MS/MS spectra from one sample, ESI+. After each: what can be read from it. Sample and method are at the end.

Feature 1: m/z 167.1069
55.0181	95	C3H3O+
79.0543	113	C6H7+
81.0700	125	C6H9+
84.9598	959
91.0543	67	C7H7+
93.0702	214	C7H9+
95.0857	66	C7H11+
97.0287	81	C5H5O2+
97.0652	81	C6H9O+
102.9705	374
105.0701	88	C8H9+
107.0858	999	C8H11+
109.0650	397	C7H9O+
111.0807	142	C7H11O+
120.9809	400
121.0649	145	C8H9O+
121.1012	390
123.0807	49
125.0598	201	C7H9O2+
125.0961	93
125.9862	51
131.0855	82	C10H11+
138.9912	101
139.0753	201	C8H11O2+
139.1116	85	C9H15O+
143.9968	162
149.0598	431
149.0961	708	C10H13O+
162.0071	45
167.1064	671	precursor
ID: The ion is C10H15O2+. Possibly formed in the source. Confidence 1.00. Observed at 4.2 min.

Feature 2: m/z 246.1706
71.0492	59	C4H7O+
95.0858	142	C7H11+
101.0601	156	C5H9O2+
113.0600	52	C6H9O2+
123.0805	94
125.0598	138	C7H9O2+
147.1169	170	C11H15+
151.1119	109	C10H15O+
165.1273	82	C11H17O+
169.0855	53	C9H13O3+
175.1116	55	C12H15O+
183.1381	61	C11H19O2+
193.1222	394	C12H17O2+
211.1328	999	C12H19O3+
229.1436	53	C12H21O4+
ID: Ion C12H24NO4+, likely [M+NH4]+ of C12H20O4; structure open. Confidence 0.96. Observed at 4.3 min.

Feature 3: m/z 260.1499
95.0858	74	C7H11+
99.0443	180	C5H7O2+
119.0857	175	C9H11+
123.0805	306
125.0597	42	C7H9O2+
127.0754	40	C7H11O2+
137.0960	50
147.0805	110	C10H11O+
155.1067	86	C9H15O2+
165.0909	285	C10H13O2+
183.1014	999	C10H15O3+
243.1229	127	C12H19O5+
ID: The ion is C12H22NO5+. Confidence 1.00. Observed at 4.3 min.

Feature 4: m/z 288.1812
69.0698	194	C5H9+
86.0968	131
95.0858	215	C7H11+
97.0654	151	C6H9O+
99.0444	137	C5H7O2+
101.0603	217	C5H9O2+
103.0394	240	C4H7O3+
109.0648	185	C7H9O+
109.1015	256	C8H13+
111.0805	202	C7H11O+
113.0601	999	C6H9O2+
114.0551	142
121.1013	146
123.0805	263
125.0965	143
135.0802	152	C9H11O+
135.1167	164	C10H15+
137.0593	133	C8H9O2+
142.0497	250
143.0702	134	C7H11O3+
151.0759	173	C9H11O2+
155.0706	171	C8H11O3+
163.1116	140	C11H15O+
165.0906	226
169.1219	514	C10H17O2+
174.0764	591	C7H12NO4+
178.0711	166	C6H12NO5+
193.1217	179	C12H17O2+
195.1014	421	C11H15O3+
211.0972	147	C11H15O4+
217.1229	231	C14H17O2+
235.1336	400	C14H19O3+
253.1080	207
253.1438	771	C14H21O4+
271.1185	173
271.1534	299	C14H23O5+
ID: The ion is C14H26NO5+. Confidence 0.99. Observed at 4.3 min.

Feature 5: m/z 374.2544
60.0445	30	C2H6NO+
88.0760	177	C4H10NO+
94.0654	28	C6H8N+
97.0653	34	C6H9O+
99.0447	28	C5H7O2+
100.0761	72	C5H10NO+
112.0761	56	C6H10NO+
114.0916	28	C6H12NO+
130.0864	113	C6H12NO2+
138.0915	50	C8H12NO+
156.1020	240	C8H14NO2+
169.0861	31	C9H13O3+
174.1124	685	C8H16NO3+
183.1013	41	C10H15O3+
184.1330	57	C10H18NO2+
208.1339	30
216.1604	50	C11H22NO3+
234.1496	55
240.1595	35	C13H22NO3+
258.1705	63	C13H24NO4+
266.1755	61
284.1857	140	C15H26NO4+
302.1962	350	C15H28NO5+
316.2273	32
321.1724	41
339.1826	49
356.2434	147	C19H34NO5+
374.2539	999	precursor
ID: Ion C19H36NO6+, likely [M+H]+ of C19H35NO6; structure open. Confidence 0.80. Observed at 4.4 min.

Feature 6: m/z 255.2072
95.0857	70	C7H11+
115.1231	999	C6H15N2+
123.0805	128
141.0908	128	C8H13O2+
255.2067	482	precursor
ID: The ion is C14H27N2O2+. Confidence 0.99. Observed at 4.4 min.

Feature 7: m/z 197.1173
93.0701	67	C7H9+
105.0701	36	C8H9+
107.0858	238	C8H11+
133.1011	212	C10H13+
135.1167	421	C10H15+
137.0959	38
151.1119	37	C10H15O+
161.0960	202	C11H13O+
179.1064	791	C11H15O2+
197.1169	999	precursor
ID: [M+H]+ of Loliolide (C11H16O3); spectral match. CC1(C)CC(O)CC2(C)OC(=O)C=C12. Belongs to Organoheterocyclic compounds > Benzofurans. Observed at 4.4 min.

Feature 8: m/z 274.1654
101.0600	417	C5H9O2+
107.0860	45	C8H11+
109.0652	145	C7H9O+
111.0443	309	C6H7O2+
111.0807	428	C7H11O+
113.0599	670	C6H9O2+
123.0804	44
123.1170	60	C9H15+
137.0958	47
147.1168	95	C11H15+
151.1117	149	C10H15O+
165.1268	69	C11H17O+
169.1223	160	C10H17O2+
175.1116	179	C12H15O+
179.1066	67	C11H15O2+
181.0861	47	C10H13O3+
183.1016	80	C10H15O3+
183.1373	88	C11H19O2+
193.1222	680	C12H17O2+
197.1172	47	C11H17O3+
203.1068	137	C13H15O2+
211.1327	484	C12H19O3+
221.1174	475	C13H17O3+
239.1279	999	C13H19O4+
256.1523	85
257.1385	497	C13H21O5+
ID: The ion is C13H24NO5+. Confidence 1.00. Observed at 4.5 min.

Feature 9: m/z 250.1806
204.1389	37	C13H18NO+
204.1746	299	C14H22N+
232.1362	49
232.1697	575	C15H22NO+
250.1802	999	precursor
ID: Ion C15H24NO2+, likely [M+H]+ of C15H23NO2; structure open. Confidence 0.97. Observed at 4.5 min.
Ranked candidates for C15H23NO2 [M+H]+: 10-pyridin-3-yldecanoic acid, O=C(O)CCCCCCCCCc1cccnc1: 0.08 | 10-pyridin-2-yldecanoic acid, O=C(O)CCCCCCCCCc1ccccn1: 0.04 | something else: 0.88

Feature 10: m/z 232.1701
110.0603	23	C6H8NO+
134.0963	17	C9H12N+
136.0756	40	C8H10NO+
138.0549	18
158.0964	48	C11H12N+
162.0913	47	C10H12NO+
163.0990	26
172.1120	58	C12H14N+
174.1277	24	C12H16N+
176.1069	16	C11H14NO+
186.1276	181	C13H16N+
214.1590	346	C15H20N+
232.1698	999	precursor
ID: The ion is C15H22NO+. Confidence 1.00. Observed at 4.6 min.

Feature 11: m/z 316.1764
99.0444	601	C5H7O2+
119.0858	67	C9H11+
123.0805	129
137.0958	41
147.0804	44	C10H11O+
155.1066	51	C9H15O2+
165.0910	202	C10H13O2+
183.1015	999	C10H15O3+
201.1120	60	C10H17O4+
263.1281	45	C15H19O4+
281.1387	108	C15H21O5+
ID: The ion is C15H26NO6+. Confidence 1.00. Observed at 4.6 min.

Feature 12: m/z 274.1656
58.0653	57
86.0602	139
86.0966	370
87.0441	100	C4H7O2+
97.0655	62	C6H9O+
101.0600	411	C5H9O2+
104.0710	101
107.0857	58	C8H11+
109.0649	189	C7H9O+
111.0443	295	C6H7O2+
111.0806	454	C7H11O+
113.0599	709	C6H9O2+
121.1011	57
123.0806	94
123.1172	53	C9H15+
125.0964	104
133.1010	53	C10H13+
147.1167	131	C11H15+
151.1118	150	C10H15O+
161.0960	56	C11H13O+
169.1222	269	C10H17O2+
175.1115	151	C12H15O+
179.1068	75	C11H15O2+
181.0865	64	C10H13O3+
183.1016	85	C10H15O3+
183.1378	91	C11H19O2+
193.1222	780	C12H17O2+
203.1075	113	C13H15O2+
207.1018	82	C12H15O3+
211.1329	557	C12H19O3+
221.1176	569	C13H17O3+
225.1500	55
233.0761	403
239.1280	999	C13H19O4+
256.1546	139	C13H22NO4+
257.1384	625	C13H21O5+
ID: The ion is C13H24NO5+. Confidence 1.00. Observed at 4.7 min.

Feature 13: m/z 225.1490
71.0492	183	C4H7O+
83.0857	73	C6H11+
95.0859	61	C7H11+
99.0444	999	C5H7O2+
107.0859	239	C8H11+
109.0651	223	C7H9O+
113.0963	50	C7H13O+
121.1013	89
123.0806	154
123.1170	93	C9H15+
125.0961	77
137.0961	74
147.1168	76	C11H15+
149.0963	124	C10H13O+
165.0910	43	C10H13O2+
165.1273	136	C11H17O+
167.1067	342	C10H15O2+
183.1379	396	C11H19O2+
189.1271	57	C13H17O+
193.1699	84
207.1379	194	C13H19O2+
207.1854	73
225.1484	278	precursor
ID: The ion is C13H21O3+. Confidence 1.00. Observed at 4.7 min.

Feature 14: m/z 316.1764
99.0444	442	C5H7O2+
119.0857	54	C9H11+
123.0806	111
165.0911	158	C10H13O2+
183.1015	999	C10H15O3+
201.1119	69	C10H17O4+
ID: The ion is C15H26NO6+. Confidence 1.00. Observed at 4.7 min.

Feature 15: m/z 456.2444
83.0859	47	C6H11+
94.0655	50
97.1014	96	C7H13+
107.0859	68	C8H11+
125.0962	269
135.0802	42	C9H11O+
153.0911	63	C9H13O2+
157.1222	44	C9H17O2+
189.1115	136	C9H17O4+
203.1275	320	C10H19O4+
227.1276	123	C12H19O4+
259.1542	999	C13H23O5+
ID: Ion C19H38NO11+, likely [M+NH4]+ of C19H34O11; structure open. Likely class: Glycerolipids. Confidence 0.99. Observed at 4.7 min.

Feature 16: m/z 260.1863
71.0493	82	C4H7O+
95.0858	69	C7H11+
97.0650	57	C6H9O+
99.0443	140	C5H7O2+
109.0649	48	C7H9O+
109.1014	63	C8H13+
119.0857	65	C9H11+
123.0807	111
137.0960	283
147.0805	56	C10H11O+
147.1168	41	C11H15+
149.0962	83	C10H13O+
165.0910	133	C10H13O2+
169.0861	53
179.1063	44	C11H15O2+
183.1015	230	C10H15O3+
189.1275	96	C13H17O+
200.1644	59	C11H22NO2+
207.1380	999	C13H19O2+
225.1126	57
225.1487	844	C13H21O3+
243.1232	55
ID: Ion C13H26NO4+, likely [M+NH4]+ of C13H22O4; structure open. Confidence 0.96. Observed at 4.7 min.

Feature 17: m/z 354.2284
59.0494	295	C3H7O+
70.0650	27	C4H8N+
87.0441	32	C4H7O2+
103.0757	160	C5H11O2+
115.0390	29	C5H7O3+
130.0863	56	C6H12NO2+
136.0755	36	C8H10NO+
138.0910	29	C8H12NO+
147.1016	289	C7H15O3+
150.0914	74	C9H12NO+
164.0701	24	C9H10NO2+
165.1119	51	C7H17O4+
166.0865	66	C9H12NO2+
173.0809	204	C8H13O4+
223.1550	61	C10H23O5+
286.1799	31	C18H24NO2+
304.1912	300	C18H26NO3+
318.2061	156	C19H28NO3+
322.2015	27	C18H28NO4+
336.2167	566	C19H30NO4+
354.2273	999	precursor
ID: The ion is C19H32NO5+. Confidence 0.99. Observed at 4.8 min.

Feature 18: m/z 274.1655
95.0858	60	C7H11+
97.0652	111	C6H9O+
99.0444	204	C5H7O2+
101.0602	317	C5H9O2+
107.0858	71	C8H11+
109.0653	124	C7H9O+
109.1017	68	C8H13+
111.0444	261	C6H7O2+
111.0806	390	C7H11O+
113.0600	627	C6H9O2+
121.1012	59
123.0809	89
123.1170	59	C9H15+
137.0957	64
141.0910	180	C8H13O2+
147.1168	103	C11H15+
151.1122	136	C10H15O+
161.0964	102	C11H13O+
165.0910	87	C10H13O2+
169.0860	59	C9H13O3+
169.1226	159	C10H17O2+
175.1114	175	C12H15O+
179.1061	141	C11H15O2+
181.0865	76	C10H13O3+
183.1017	93	C10H15O3+
193.1223	604	C12H17O2+
197.1160	60
203.1060	140	C13H15O2+
207.1019	128	C12H15O3+
207.1379	96
211.1331	346	C12H19O3+
221.1174	422	C13H17O3+
225.1490	194
239.1283	999	C13H19O4+
256.1700	62
257.1388	529	C13H21O5+
ID: The ion is C13H24NO5+. Confidence 1.00. Observed at 4.8 min.

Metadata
Listed for the study as a whole: environmental samples, Synechococcus
MS platform: Q Exactive
Sample: material: Synechococcus algae extract only; method: positive mode, Q Exactive, MS2 DDA
Data set: DOM LCMS Interlab Ring Trial - Lab 2
Accession: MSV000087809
